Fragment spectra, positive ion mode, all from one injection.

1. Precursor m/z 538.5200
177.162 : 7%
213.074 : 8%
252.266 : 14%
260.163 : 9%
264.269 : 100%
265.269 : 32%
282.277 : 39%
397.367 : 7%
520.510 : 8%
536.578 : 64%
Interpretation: Cer 18:1;O2/16:0, C34H67NO3, [M+H]+; ceramide by its class-specific fragments. Retention time: 9.4 min.
Peak formulas, by exact mass: 264.269 = C18H34N+ | 282.277 = C18H36NO+ | 397.367 = C25H49O3+ | 520.510 = C34H66NO2+ (loss of H2O)

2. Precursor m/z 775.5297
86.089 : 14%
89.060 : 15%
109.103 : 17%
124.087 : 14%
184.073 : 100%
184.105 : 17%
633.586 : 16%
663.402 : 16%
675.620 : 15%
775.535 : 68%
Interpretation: No confident match or formula. Retention time: 11.7 min.

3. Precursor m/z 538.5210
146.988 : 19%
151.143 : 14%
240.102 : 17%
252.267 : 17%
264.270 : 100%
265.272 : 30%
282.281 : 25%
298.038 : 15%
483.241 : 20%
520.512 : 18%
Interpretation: Level 3: Cer 18:1;O2/16:0 | C34H67NO3 | [M+H]+. Retention time: 6.5 min.
Peak formulas, by exact mass: 252.267 = C17H34N+ | 264.270 = C18H34N+

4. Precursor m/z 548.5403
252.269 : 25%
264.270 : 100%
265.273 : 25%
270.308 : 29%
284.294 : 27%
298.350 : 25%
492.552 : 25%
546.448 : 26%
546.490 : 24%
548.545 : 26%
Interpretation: Level 3: Cer 18:1;O2/18:0 | C36H71NO3 | [M+H-H2O]+. Double-bond positions are not determined. Retention time: 12.2 min.
Peak formulas, by exact mass: 252.269 = C17H34N+ | 284.294 = C18H38NO+ | 492.552 = C34H70N+ (loss of C2O2) | 548.545 = C36H70NO2+ precursor

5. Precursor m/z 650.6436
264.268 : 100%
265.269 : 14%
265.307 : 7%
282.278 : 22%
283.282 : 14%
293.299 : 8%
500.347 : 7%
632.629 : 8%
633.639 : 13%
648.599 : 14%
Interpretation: Lipid: Cer 18:1;O2/24:0 (C42H83NO3, [M+H]+). Double-bond positions are not determined. Retention time: 13.0 min.
Peak formulas, by exact mass: 264.268 = C18H34N+ | 282.278 = C18H36NO+

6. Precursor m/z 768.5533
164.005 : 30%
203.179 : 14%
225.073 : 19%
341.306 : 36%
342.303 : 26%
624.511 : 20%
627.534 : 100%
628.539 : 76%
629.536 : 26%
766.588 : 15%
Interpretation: Ion formula C43H79NO8P+; adduct and structure open. Class: Glycerophospholipids. Retention time: 12.1 min.
Peak formulas, by exact mass: 203.179 = C15H23+ | 341.306 = C21H41O3+ | 624.511 = C37H71NO4P+ | 627.534 = C41H71O4+ | 628.539 = C37H75NO4P+

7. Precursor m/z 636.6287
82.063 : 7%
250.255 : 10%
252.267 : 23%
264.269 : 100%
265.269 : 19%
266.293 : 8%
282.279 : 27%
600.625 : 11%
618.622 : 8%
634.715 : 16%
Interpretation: [M+H]+ of Cer 18:1;O2/23:0, C41H81NO3 (rule-based lipid annotation). Double-bond positions are not determined. Retention time: 12.7 min.
Peak formulas, by exact mass: 252.267 = C17H34N+ | 264.269 = C18H34N+ | 282.279 = C18H36NO+ | 618.622 = C41H80NO2+ (loss of H2O)

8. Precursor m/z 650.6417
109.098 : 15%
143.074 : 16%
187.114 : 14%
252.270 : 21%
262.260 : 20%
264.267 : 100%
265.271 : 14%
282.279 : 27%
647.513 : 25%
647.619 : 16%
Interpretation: ceramide; Cer 18:1;O2/24:0; C42H83NO3; [M+H]+. Retention time: 12.5 min.
Peak formulas, by exact mass: 252.270 = C17H34N+ | 264.267 = C18H34N+ | 282.279 = C18H36NO+

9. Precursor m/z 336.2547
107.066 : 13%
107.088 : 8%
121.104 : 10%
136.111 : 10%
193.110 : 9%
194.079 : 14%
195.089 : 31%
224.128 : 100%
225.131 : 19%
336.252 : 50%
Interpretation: Ion formula C20H34NO3+; adduct and structure open. Retention time: 8.4 min.
Peak formulas, by exact mass: 136.111 = C9H14N+ | 195.089 = C10H13NO3+• | 224.128 = C12H18NO3+ | 336.252 = C20H34NO3+ precursor

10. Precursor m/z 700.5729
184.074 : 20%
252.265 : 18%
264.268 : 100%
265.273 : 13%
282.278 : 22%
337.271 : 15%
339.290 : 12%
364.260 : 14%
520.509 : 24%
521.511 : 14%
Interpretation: Lipid: HexCer 18:1;O2/16:0 (C40H77NO8, [M+H]+). Double-bond positions are not determined. Retention time: 11.2 min.
Peak formulas, by exact mass: 264.268 = C18H34N+ | 282.278 = C18H36NO+ | 337.271 = C21H37O3+ | 339.290 = C21H39O3+ | 364.260 = C22H36O4+• | 520.509 = C34H66NO2+ | 521.511 = C38H65+

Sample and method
Study organism: Pseudomonas aeruginosa group
Acquired on: maXis
Health: cystic fibrosis
Setting: pH 6.5
Material: sputum culture in artificial CF medium
Project: WinCF pH Experiments
